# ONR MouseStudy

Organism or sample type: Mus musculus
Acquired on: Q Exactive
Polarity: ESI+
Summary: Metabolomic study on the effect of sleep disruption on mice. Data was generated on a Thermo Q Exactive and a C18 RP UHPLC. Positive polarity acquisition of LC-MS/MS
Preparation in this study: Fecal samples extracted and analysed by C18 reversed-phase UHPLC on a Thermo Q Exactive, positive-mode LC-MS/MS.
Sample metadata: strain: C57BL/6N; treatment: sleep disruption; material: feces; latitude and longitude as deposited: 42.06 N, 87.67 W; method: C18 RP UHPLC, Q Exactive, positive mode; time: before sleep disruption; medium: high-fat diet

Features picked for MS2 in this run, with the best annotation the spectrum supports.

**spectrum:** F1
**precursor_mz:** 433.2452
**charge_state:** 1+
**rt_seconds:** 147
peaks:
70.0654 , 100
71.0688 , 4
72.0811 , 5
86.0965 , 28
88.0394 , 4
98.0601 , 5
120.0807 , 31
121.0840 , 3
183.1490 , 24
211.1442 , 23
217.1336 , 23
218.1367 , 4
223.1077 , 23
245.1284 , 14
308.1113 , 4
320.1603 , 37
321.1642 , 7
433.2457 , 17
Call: Likely formula C22H32N4O5 ([M+H]+, ion C22H33N4O5+). Class: Polypeptides.
Peak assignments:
- m/z 433.2457 C22H33N4O5+ (precursor)
- m/z 320.1603 C16H22N3O4+ loss of C6H11NO
- m/z 245.1284 C14H17N2O2+ loss of C8H16N2O3
- m/z 223.1077 C11H15N2O3+
- m/z 217.1336 C13H17N2O+
- m/z 211.1442 C11H19N2O2+
- m/z 183.1490 C10H19N2O+
- m/z 120.0807 C8H10N+
- m/z 98.0601 C5H8NO+
- m/z 86.0965 C5H12N+
- m/z 72.0811 C4H10N+
- m/z 70.0654 C4H8N+
Chance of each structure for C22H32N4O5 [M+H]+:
- CCC(C)C(N)C(=O)N1CCCC1C(=O)NC(Cc1ccccc1)C(=O)NCC(=O)O (in silico) (13%)
- CC(C)CC(N)C(=O)N1CCCC1C(=O)NC(Cc1ccccc1)C(=O)NCC(=O)O (in silico) (7%)
- other (80%)

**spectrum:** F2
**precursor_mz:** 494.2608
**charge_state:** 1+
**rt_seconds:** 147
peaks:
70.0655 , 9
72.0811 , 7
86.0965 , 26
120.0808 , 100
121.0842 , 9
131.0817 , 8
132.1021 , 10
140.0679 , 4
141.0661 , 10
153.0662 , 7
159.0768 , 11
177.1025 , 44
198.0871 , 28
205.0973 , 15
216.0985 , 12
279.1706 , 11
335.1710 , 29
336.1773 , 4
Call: Best ion formula, uncertain: C23H36N5O7+.
Peak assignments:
- m/z 335.1710 C16H23N4O4+ loss of C7H13NO3
- m/z 279.1706 C15H23N2O3+
- m/z 216.0985 C8H14N3O4+
- m/z 205.0973 C11H13N2O2+
- m/z 198.0871 C8H12N3O3+
- m/z 177.1025 C10H13N2O+
- m/z 159.0768 C6H11N2O3+
- m/z 153.0662 C7H9N2O2+
- m/z 141.0661 C6H9N2O2+
- m/z 132.1021 C6H14NO2+
- m/z 131.0817 C5H11N2O2+
- m/z 120.0808 C8H10N+
- m/z 86.0965 C5H12N+
- m/z 72.0811 C4H10N+
- m/z 70.0655 C4H8N+

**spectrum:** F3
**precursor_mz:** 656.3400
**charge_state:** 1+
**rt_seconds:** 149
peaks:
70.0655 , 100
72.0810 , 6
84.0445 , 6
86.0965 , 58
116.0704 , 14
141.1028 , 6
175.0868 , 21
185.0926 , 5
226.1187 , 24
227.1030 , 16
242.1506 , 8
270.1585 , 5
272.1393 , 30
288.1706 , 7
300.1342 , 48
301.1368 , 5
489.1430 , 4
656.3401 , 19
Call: Likely formula C32H45N7O8 ([M+H]+, ion C32H46N7O8+). Class: Polypeptides.
Peak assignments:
- m/z 656.3401 C32H46N7O8+ (precursor)
- m/z 300.1342 C16H18N3O3+
- m/z 288.1706 C16H22N3O2+
- m/z 272.1393 C15H18N3O2+
- m/z 242.1506 C11H20N3O3+
- m/z 226.1187 C10H16N3O3+
- m/z 185.0926 C8H13N2O3+
- m/z 175.0868 C10H11N2O+
- m/z 141.1028 C7H13N2O+
- m/z 116.0704 C5H10NO2+
- m/z 86.0965 C5H12N+
- m/z 84.0445 C4H6NO+
- m/z 72.0810 C4H10N+
- m/z 70.0655 C4H8N+
Chance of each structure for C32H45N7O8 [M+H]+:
- CC(C)CC(NC(=O)C(Cc1c[nH]c2ccc(O)cc12)NC(=O)C1CCCN1)C(=O)NC(CCC(N)=O)C(=O)N1CCCC1C(=O)O (in silico) (11%)
- CCC(C)C(NC(=O)C(Cc1c[nH]c2ccc(O)cc12)NC(=O)C1CCCN1)C(=O)NC(CCC(N)=O)C(=O)N1CCCC1C(=O)O (in silico) (3%)
- other (86%)

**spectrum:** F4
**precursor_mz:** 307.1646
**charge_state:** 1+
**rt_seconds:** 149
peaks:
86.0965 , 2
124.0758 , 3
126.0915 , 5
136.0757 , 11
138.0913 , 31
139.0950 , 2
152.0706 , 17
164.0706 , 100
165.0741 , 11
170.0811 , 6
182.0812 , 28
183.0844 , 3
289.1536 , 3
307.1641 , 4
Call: Composition C16H23N2O4+; not identified further.
Peak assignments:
- m/z 307.1641 C16H23N2O4+ (precursor)
- m/z 182.0812 C9H12NO3+ loss of C7H11NO
- m/z 170.0811 C8H12NO3+ loss of C8H11NO
- m/z 164.0706 C9H10NO2+ loss of C7H13NO2
- m/z 152.0706 C8H10NO2+ loss of C8H13NO2
- m/z 138.0913 C8H12NO+ loss of C8H11NO3
- m/z 136.0757 C8H10NO+ loss of C8H13NO3
- m/z 126.0915 C7H12NO+ loss of C9H11NO3

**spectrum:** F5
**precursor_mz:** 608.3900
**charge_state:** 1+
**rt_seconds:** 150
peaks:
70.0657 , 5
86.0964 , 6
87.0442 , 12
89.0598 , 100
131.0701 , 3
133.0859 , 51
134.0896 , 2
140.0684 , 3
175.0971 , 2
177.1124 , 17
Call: C26H54O14, seen as [M+NH4]+; assigned to HO-PEG13-OH, OCCOCCOCCOCCOCCOCCOCCOCCOCCOCCOCCOCCOCCO. Class: Organooxygen compounds.
Peak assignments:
- m/z 177.1124 C8H17O4+
- m/z 133.0859 C6H13O3+
- m/z 89.0598 C4H9O2+
- m/z 87.0442 C4H7O2+
Chance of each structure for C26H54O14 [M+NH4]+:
- HO-PEG13-OH, OCCOCCOCCOCCOCCOCCOCCOCCOCCOCCOCCOCCOCCO (96%)
- other (4%)

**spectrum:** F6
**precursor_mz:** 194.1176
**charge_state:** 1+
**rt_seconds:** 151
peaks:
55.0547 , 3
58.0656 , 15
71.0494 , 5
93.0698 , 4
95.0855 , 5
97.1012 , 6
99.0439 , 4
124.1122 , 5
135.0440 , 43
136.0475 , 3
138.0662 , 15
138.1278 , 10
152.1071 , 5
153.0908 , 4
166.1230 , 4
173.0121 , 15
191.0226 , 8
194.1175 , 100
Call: Composition C11H16NO2+; not identified further.
Peak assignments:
- m/z 194.1175 C11H16NO2+ (precursor)
- m/z 166.1230 C10H16NO+ loss of CO
- m/z 153.0908 C9H13O2+ loss of C2H3N
- m/z 152.1071 C9H14NO+ loss of C2H2O
- m/z 138.1278 C9H16N+ loss of C2O2
- m/z 135.0440 C8H7O2+ loss of C3H9N
- m/z 124.1122 C8H14N+ loss of C3H2O2
- m/z 99.0439 C5H7O2+ loss of C6H9N
- m/z 97.1012 C7H13+ loss of C4H3NO2
- m/z 95.0855 C7H11+ loss of C4H5NO2
- m/z 93.0698 C7H9+ loss of C4H7NO2
- m/z 71.0494 C4H7O+ loss of C7H9NO
- m/z 58.0656 C3H8N+ loss of C8H8O2
- m/z 55.0547 C4H7+ loss of C7H9NO2

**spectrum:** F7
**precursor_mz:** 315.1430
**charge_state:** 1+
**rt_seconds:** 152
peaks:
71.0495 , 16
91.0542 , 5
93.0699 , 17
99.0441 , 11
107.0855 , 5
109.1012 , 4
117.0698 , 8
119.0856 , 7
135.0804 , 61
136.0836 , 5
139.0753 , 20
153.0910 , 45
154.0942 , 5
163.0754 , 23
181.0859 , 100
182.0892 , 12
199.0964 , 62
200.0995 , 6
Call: Composition C15H23O7+; not identified further. This ion alone may not settle the call.
Peak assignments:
- m/z 199.0964 C10H15O4+ loss of C5H8O3
- m/z 181.0859 C10H13O3+ loss of C5H10O4
- m/z 163.0754 C10H11O2+ loss of C5H12O5
- m/z 153.0910 C9H13O2+ loss of C6H10O5
- m/z 139.0753 C8H11O2+ loss of C7H12O5
- m/z 135.0804 C9H11O+ loss of C6H12O6
- m/z 119.0856 C9H11+ loss of C6H12O7
- m/z 117.0698 C9H9+ loss of C6H14O7
- m/z 107.0855 C8H11+
- m/z 99.0441 C5H7O2+
- m/z 93.0699 C7H9+
- m/z 91.0542 C7H7+
- m/z 71.0495 C4H7O+

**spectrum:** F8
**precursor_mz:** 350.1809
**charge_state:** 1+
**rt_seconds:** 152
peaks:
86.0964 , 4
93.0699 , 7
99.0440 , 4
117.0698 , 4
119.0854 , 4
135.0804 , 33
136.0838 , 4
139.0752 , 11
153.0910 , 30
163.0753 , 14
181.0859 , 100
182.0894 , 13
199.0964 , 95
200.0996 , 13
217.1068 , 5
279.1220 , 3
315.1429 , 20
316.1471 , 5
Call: Likely formula C15H24O8 ([M+NH4]+, ion C15H28NO8+).
Peak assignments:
- m/z 315.1429 C15H23O7+ loss of H2O + NH3
- m/z 217.1068 C10H17O5+ loss of C5H11NO3
- m/z 199.0964 C10H15O4+ loss of C5H13NO4
- m/z 181.0859 C10H13O3+ loss of C5H15NO5
- m/z 163.0753 C10H11O2+ loss of C5H17NO6
- m/z 153.0910 C9H13O2+ loss of C6H15NO6
- m/z 139.0752 C8H11O2+
- m/z 135.0804 C9H11O+
- m/z 119.0854 C9H11+
- m/z 117.0698 C9H9+
- m/z 93.0699 C7H9+

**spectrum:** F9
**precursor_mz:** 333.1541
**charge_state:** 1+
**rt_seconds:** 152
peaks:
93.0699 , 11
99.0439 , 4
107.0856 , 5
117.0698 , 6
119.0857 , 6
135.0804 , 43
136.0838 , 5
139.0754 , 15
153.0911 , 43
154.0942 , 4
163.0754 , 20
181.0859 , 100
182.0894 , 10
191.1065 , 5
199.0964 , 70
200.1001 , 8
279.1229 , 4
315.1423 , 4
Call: Likely formula C15H24O8 ([M+H]+, ion C15H25O8+).
Peak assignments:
- m/z 315.1423 C15H23O7+ loss of H2O
- m/z 199.0964 C10H15O4+ loss of C5H10O4
- m/z 191.1065 C12H15O2+ loss of C3H10O6
- m/z 181.0859 C10H13O3+ loss of C5H12O5
- m/z 163.0754 C10H11O2+ loss of C5H14O6
- m/z 153.0911 C9H13O2+ loss of C6H12O6
- m/z 139.0754 C8H11O2+ loss of C7H14O6
- m/z 135.0804 C9H11O+ loss of C6H14O7
- m/z 119.0857 C9H11+
- m/z 117.0698 C9H9+
- m/z 107.0856 C8H11+
- m/z 99.0439 C5H7O2+
- m/z 93.0699 C7H9+

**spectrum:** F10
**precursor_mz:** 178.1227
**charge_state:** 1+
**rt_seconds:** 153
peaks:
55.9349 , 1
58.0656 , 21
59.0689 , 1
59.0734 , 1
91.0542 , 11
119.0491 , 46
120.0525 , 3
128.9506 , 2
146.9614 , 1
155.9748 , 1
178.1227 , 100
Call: Composition C11H16NO+; not identified further. Class: Benzene and substituted derivatives.
Peak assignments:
- m/z 178.1227 C11H16NO+ (precursor)
- m/z 119.0491 C8H7O+ loss of C3H9N
- m/z 91.0542 C7H7+ loss of C4H9NO
- m/z 58.0656 C3H8N+ loss of C8H8O
Chance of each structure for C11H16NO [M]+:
- (3-formylphenyl)methyl-trimethylazanium, C[N+](C)(C)Cc1cccc(C=O)c1 (34%)
- (2-formylphenyl)methyl-trimethylazanium, C[N+](C)(C)Cc1ccccc1C=O (27%)
- trimethyl(phenacyl)azanium, C[N+](C)(C)CC(=O)c1ccccc1 (16%)
- (4-formylphenyl)methyl-trimethylazanium, C[N+](C)(C)Cc1ccc(C=O)cc1 (4%)
- other (19%)

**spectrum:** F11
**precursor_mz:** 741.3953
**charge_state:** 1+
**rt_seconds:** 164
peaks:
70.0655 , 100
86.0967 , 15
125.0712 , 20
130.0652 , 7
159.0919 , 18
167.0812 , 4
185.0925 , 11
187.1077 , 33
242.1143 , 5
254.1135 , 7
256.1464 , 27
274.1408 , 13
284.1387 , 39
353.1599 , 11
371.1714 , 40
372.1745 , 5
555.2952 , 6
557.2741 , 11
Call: Likely formula C36H52N8O9 ([M+H]+, ion C36H53N8O9+). Class: Polypeptides.
Peak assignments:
- m/z 284.1387 C16H18N3O2+
- m/z 256.1464 C17H20O2+•
- m/z 187.1077 C8H15N2O3+
- m/z 185.0925 C8H13N2O3+
- m/z 167.0812 C8H11N2O2+
- m/z 159.0919 C10H11N2+
- m/z 130.0652 C9H8N+
- m/z 125.0712 C6H9N2O+
- m/z 86.0967 C5H12N+
- m/z 70.0655 C4H8N+

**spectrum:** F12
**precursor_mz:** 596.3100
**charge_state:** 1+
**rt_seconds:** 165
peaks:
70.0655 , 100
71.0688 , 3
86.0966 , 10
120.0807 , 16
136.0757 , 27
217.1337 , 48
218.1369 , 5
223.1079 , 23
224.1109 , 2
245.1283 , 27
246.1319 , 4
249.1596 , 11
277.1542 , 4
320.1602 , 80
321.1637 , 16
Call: Composition C31H42N5O7+; not identified further. Class: Polypeptides.
Peak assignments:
- m/z 320.1602 C16H22N3O4+
- m/z 277.1542 C15H21N2O3+
- m/z 249.1596 C14H21N2O2+
- m/z 245.1283 C14H17N2O2+
- m/z 223.1079 C11H15N2O3+
- m/z 217.1337 C13H17N2O+
- m/z 136.0757 C8H10NO+
- m/z 120.0807 C8H10N+
- m/z 86.0966 C5H12N+
- m/z 70.0655 C4H8N+
